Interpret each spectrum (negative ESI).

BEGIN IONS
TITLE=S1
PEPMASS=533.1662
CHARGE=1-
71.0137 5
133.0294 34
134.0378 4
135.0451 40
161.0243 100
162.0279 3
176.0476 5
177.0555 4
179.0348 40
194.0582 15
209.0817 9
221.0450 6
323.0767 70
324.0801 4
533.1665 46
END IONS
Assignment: Ion C26H29O12-, likely [M-H]- of C26H30O12; structure open. Class: Organooxygen compounds. Confidence 1.00. Collision energy 27.5.
Peak assignments: 71.0137 = C3H3O2- | 133.0294 = C8H5O2- | 135.0451 = C8H7O2- | 161.0243 = C9H5O3- | 177.0555 = C10H9O3- | 179.0348 = C9H7O4- | 194.0582 = C10H10O4-• | 209.0817 = C11H13O4- | 533.1665 = precursor

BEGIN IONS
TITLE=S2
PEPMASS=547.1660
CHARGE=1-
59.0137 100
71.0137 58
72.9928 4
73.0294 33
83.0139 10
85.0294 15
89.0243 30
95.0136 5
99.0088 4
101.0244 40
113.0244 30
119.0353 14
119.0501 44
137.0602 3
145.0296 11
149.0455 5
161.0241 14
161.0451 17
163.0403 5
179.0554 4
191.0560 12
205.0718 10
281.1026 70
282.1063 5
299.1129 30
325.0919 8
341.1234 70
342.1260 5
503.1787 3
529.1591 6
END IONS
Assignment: Ion C23H31O15-, likely [M-H]- of C23H32O15; structure open. Confidence 0.94. Collision energy 27.5.
Peak assignments: 59.0137 = C2H3O2- | 71.0137 = C3H3O2- | 73.0294 = C3H5O2- | 83.0139 = C4H3O2- | 85.0294 = C4H5O2- | 89.0243 = C3H5O3- | 95.0136 = C5H3O2- | 99.0088 = C4H3O3- | 101.0244 = C4H5O3- | 113.0244 = C5H5O3- | 119.0353 = C4H7O4- | 119.0501 = C8H7O- | 145.0296 = C9H5O2- | 149.0455 = C5H9O5- | 161.0241 = C9H5O3- | 161.0451 = C6H9O5- | 163.0403 = C9H7O3- | 191.0560 = C7H11O6- | 205.0718 = C8H13O6- | 529.1591 = C23H29O14- loss of H2O

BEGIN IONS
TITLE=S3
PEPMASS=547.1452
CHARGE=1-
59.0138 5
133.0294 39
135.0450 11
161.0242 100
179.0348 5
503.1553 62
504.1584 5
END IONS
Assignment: Ion C26H27O13-, likely [M-H]- of C26H28O13; structure open. Confidence 0.92. Collision energy 27.5.
Peak assignments: 59.0138 = C2H3O2- | 133.0294 = C8H5O2- | 135.0450 = C8H7O2- | 161.0242 = C9H5O3- | 179.0348 = C9H7O4-

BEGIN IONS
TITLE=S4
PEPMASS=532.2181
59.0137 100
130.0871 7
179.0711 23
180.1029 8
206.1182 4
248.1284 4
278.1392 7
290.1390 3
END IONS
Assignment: Unknown. Collision energy 27.5.

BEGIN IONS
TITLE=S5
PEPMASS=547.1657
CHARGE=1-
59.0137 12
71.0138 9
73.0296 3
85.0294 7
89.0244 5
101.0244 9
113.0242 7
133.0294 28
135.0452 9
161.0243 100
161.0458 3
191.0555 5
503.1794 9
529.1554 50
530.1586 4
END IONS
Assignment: Ion C23H31O15-, likely [M-H]- of C23H32O15; structure open. Confidence 0.98. Collision energy 27.5.
Peak assignments: 59.0137 = C2H3O2- | 71.0138 = C3H3O2- | 85.0294 = C4H5O2- | 89.0244 = C3H5O3- | 101.0244 = C4H5O3- | 113.0242 = C5H5O3- | 133.0294 = C8H5O2- | 135.0452 = C8H7O2- | 161.0243 = C9H5O3- | 503.1794 = C22H31O13- loss of CO2

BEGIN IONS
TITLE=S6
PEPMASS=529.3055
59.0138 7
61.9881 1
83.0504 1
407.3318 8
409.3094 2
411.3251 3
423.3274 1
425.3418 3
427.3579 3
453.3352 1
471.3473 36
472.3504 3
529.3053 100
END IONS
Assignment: No annotation. Collision energy 27.5.

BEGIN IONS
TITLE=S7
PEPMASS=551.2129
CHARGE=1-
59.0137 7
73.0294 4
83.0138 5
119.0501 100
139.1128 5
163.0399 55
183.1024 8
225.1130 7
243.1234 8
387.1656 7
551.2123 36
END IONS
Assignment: Ion C27H35O12-, likely [M-H]- of C27H36O12; structure open. Confidence 0.99. Collision energy 27.5.
Peak assignments: 59.0137 = C2H3O2- | 83.0138 = C4H3O2- | 119.0501 = C8H7O- | 139.1128 = C9H15O- | 163.0399 = C9H7O3- | 183.1024 = C10H15O3- | 225.1130 = C12H17O4- | 551.2123 = precursor

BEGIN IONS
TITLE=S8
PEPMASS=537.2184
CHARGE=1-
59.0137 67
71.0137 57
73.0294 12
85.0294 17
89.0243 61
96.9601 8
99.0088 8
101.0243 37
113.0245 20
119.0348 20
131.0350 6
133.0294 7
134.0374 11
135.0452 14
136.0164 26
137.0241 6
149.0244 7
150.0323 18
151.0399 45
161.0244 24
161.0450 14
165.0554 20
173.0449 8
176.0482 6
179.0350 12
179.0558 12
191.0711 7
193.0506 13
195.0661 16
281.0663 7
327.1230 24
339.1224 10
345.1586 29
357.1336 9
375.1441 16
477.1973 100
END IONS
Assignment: Composition C23H37O14-; not identified further. Confidence 1.00. Collision energy 27.5.
Peak assignments: 59.0137 = C2H3O2- | 71.0137 = C3H3O2- | 73.0294 = C3H5O2- | 85.0294 = C4H5O2- | 89.0243 = C3H5O3- | 99.0088 = C4H3O3- | 101.0243 = C4H5O3- | 113.0245 = C5H5O3- | 119.0348 = C4H7O4- | 131.0350 = C5H7O4- | 133.0294 = C8H5O2- | 134.0374 = C8H6O2-• | 135.0452 = C8H7O2- | 136.0164 = C7H4O3-• | 137.0241 = C7H5O3- | 149.0244 = C8H5O3- | 150.0323 = C8H6O3-• | 151.0399 = C8H7O3- | 161.0244 = C9H5O3- | 161.0450 = C6H9O5- | 165.0554 = C9H9O3- | 179.0350 = C9H7O4- | 179.0558 = C6H11O6- | 191.0711 = C11H11O3- | 193.0506 = C10H9O4- | 195.0661 = C10H11O4- | 477.1973 = C21H33O12- loss of C2H4O2

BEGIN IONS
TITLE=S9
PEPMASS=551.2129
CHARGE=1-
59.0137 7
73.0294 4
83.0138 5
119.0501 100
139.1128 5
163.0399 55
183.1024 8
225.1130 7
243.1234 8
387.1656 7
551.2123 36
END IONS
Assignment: Ion C27H35O12-, likely [M-H]- of C27H36O12; structure open. Confidence 0.99. Collision energy 27.5.
Peak assignments: 59.0137 = C2H3O2- | 83.0138 = C4H3O2- | 119.0501 = C8H7O- | 139.1128 = C9H15O- | 163.0399 = C9H7O3- | 183.1024 = C10H15O3- | 225.1130 = C12H17O4- | 551.2123 = precursor

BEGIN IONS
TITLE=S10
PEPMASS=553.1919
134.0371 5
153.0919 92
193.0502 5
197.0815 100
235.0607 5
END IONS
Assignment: Not annotated. Collision energy 27.5.

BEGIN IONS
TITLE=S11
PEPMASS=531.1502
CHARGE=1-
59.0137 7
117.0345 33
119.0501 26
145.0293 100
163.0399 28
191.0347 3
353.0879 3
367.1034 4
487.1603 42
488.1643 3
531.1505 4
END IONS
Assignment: Ion C26H27O12-, likely [M-H]- of C26H28O12; structure open. Confidence 0.98. Collision energy 27.5.
Possible structures for C26H28O12 [M-H]- (probability): COc1cc(C=CC(=O)OC2OC(CO)C(O)C(O)C2OC(=O)C=Cc2ccc(O)cc2)cc(OC)c1O (in silico): 6% | COc1cc(C=CC(=O)OCC2OC(OC(=O)C=Cc3ccc(O)cc3)C(O)C(O)C2O)cc(OC)c1O (in silico): 5% | COc1cc(C=CC(=O)OC2C(OC(=O)C=Cc3ccc(O)cc3)OC(CO)C(O)C2O)cc(OC)c1O (in silico): 4% | something else: 85%
Peak assignments: 59.0137 = C2H3O2- | 117.0345 = C8H5O- | 119.0501 = C8H7O- | 145.0293 = C9H5O2- | 163.0399 = C9H7O3- | 531.1505 = precursor

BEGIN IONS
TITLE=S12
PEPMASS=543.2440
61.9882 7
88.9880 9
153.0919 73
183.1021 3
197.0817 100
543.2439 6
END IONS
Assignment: Unknown. Collision energy 27.5.

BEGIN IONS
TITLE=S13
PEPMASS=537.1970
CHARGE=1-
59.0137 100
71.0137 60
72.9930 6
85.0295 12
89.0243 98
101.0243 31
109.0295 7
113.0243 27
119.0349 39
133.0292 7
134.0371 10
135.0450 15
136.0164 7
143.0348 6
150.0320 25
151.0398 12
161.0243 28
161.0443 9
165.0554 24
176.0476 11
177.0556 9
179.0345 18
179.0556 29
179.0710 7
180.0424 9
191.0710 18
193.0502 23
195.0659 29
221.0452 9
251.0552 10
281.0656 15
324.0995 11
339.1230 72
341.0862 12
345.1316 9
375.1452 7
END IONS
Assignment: Ion C26H33O12-, likely [M-H]- of C26H34O12; structure open. Confidence 0.96. Collision energy 27.5.
Peak assignments: 59.0137 = C2H3O2- | 71.0137 = C3H3O2- | 72.9930 = C2HO3- | 85.0295 = C4H5O2- | 89.0243 = C3H5O3- | 101.0243 = C4H5O3- | 109.0295 = C6H5O2- | 113.0243 = C5H5O3- | 119.0349 = C4H7O4- | 133.0292 = C8H5O2- | 134.0371 = C8H6O2-• | 135.0450 = C8H7O2- | 143.0348 = C6H7O4- | 150.0320 = C8H6O3-• | 151.0398 = C8H7O3- | 161.0243 = C9H5O3- | 165.0554 = C9H9O3- | 176.0476 = C10H8O3-• | 177.0556 = C10H9O3- | 179.0345 = C9H7O4- | 179.0710 = C10H11O3- | 191.0710 = C11H11O3- | 193.0502 = C10H9O4- | 195.0659 = C10H11O4- | 221.0452 = C11H9O5- | 375.1452 = C20H23O7- loss of C6H10O5

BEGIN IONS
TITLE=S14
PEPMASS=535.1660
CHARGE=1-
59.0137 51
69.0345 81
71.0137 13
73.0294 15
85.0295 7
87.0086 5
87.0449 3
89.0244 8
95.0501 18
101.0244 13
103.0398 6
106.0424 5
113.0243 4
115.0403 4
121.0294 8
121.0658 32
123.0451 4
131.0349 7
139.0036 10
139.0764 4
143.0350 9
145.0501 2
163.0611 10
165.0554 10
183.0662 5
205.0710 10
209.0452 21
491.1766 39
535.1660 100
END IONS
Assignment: Ion C22H31O15-, likely [M-H]- of C22H32O15; structure open. Class: Prenol lipids. Confidence 0.99. Collision energy 27.5.
Possible structures for C22H32O15 [M-H]- (probability): C=CC1C(OC2OC(COC3OC(C)C(O)C(O)C3O)C(O)C(O)C2O)OC=C(C(=O)O)C1CC(=O)O (in silico): 19% | something else: 81%
Peak assignments: 59.0137 = C2H3O2- | 69.0345 = C4H5O- | 71.0137 = C3H3O2- | 73.0294 = C3H5O2- | 85.0295 = C4H5O2- | 87.0086 = C3H3O3- | 89.0244 = C3H5O3- | 95.0501 = C6H7O- | 101.0244 = C4H5O3- | 103.0398 = C4H7O3- | 113.0243 = C5H5O3- | 115.0403 = C5H7O3- | 121.0294 = C7H5O2- | 121.0658 = C8H9O- | 123.0451 = C7H7O2- | 131.0349 = C5H7O4- | 139.0764 = C8H11O2- | 143.0350 = C6H7O4- | 163.0611 = C6H11O5- | 165.0554 = C9H9O3- | 183.0662 = C9H11O4- | 209.0452 = C10H9O5- | 491.1766 = C21H31O13- loss of CO2 | 535.1660 = precursor

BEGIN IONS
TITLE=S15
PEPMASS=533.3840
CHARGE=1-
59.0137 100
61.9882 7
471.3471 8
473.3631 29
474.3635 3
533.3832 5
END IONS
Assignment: Composition C32H53O6-; not identified further. Confidence 0.99. Collision energy 27.5.
Peak assignments: 59.0137 = C2H3O2- | 533.3832 = precursor

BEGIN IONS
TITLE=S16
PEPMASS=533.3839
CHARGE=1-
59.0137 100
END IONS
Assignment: Composition C32H53O6-; not identified further. Confidence 0.99. Collision energy 27.5.
Peak assignments: 59.0137 = C2H3O2-

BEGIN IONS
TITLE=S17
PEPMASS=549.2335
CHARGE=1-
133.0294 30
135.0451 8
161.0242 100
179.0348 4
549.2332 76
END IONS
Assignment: Ion C28H37O11-, likely [M-H]- of C28H38O11; structure open. Confidence 0.96. Collision energy 27.5.
Possible structures for C28H38O11 [M-H]- (probability): CC(C=CC1(O)C(C)CC(=O)CC1(C)C)OC1OC(COC(=O)C=Cc2ccc(O)c(O)c2)C(O)C(O)C1O: 10% | something else: 90%
Peak assignments: 133.0294 = C8H5O2- | 135.0451 = C8H7O2- | 161.0242 = C9H5O3- | 549.2332 = precursor

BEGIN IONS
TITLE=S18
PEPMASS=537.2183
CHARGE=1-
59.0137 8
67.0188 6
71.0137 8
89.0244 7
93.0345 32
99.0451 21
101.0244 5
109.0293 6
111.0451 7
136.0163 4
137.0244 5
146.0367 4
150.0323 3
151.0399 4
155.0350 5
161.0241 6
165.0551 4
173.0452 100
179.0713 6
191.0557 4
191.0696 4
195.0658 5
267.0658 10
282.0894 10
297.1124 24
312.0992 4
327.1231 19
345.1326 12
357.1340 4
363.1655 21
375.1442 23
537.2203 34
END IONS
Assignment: Composition C23H37O14-; not identified further. Confidence 0.98. Collision energy 27.5.
Peak assignments: 59.0137 = C2H3O2- | 67.0188 = C4H3O- | 71.0137 = C3H3O2- | 89.0244 = C3H5O3- | 93.0345 = C6H5O- | 99.0451 = C5H7O2- | 101.0244 = C4H5O3- | 109.0293 = C6H5O2- | 111.0451 = C6H7O2- | 137.0244 = C7H5O3- | 151.0399 = C8H7O3- | 155.0350 = C7H7O4- | 161.0241 = C9H5O3- | 173.0452 = C7H9O5- | 179.0713 = C10H11O3- | 195.0658 = C10H11O4- | 357.1340 = C20H21O6- loss of C3H16O8 | 537.2203 = precursor

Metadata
Source given for the study: Osmanthus fragrans
Mass spectrometer: Q Exactive
Dataset: Reference metabolome of Osmanthus fragrans, several tissues, redundant spectra removed
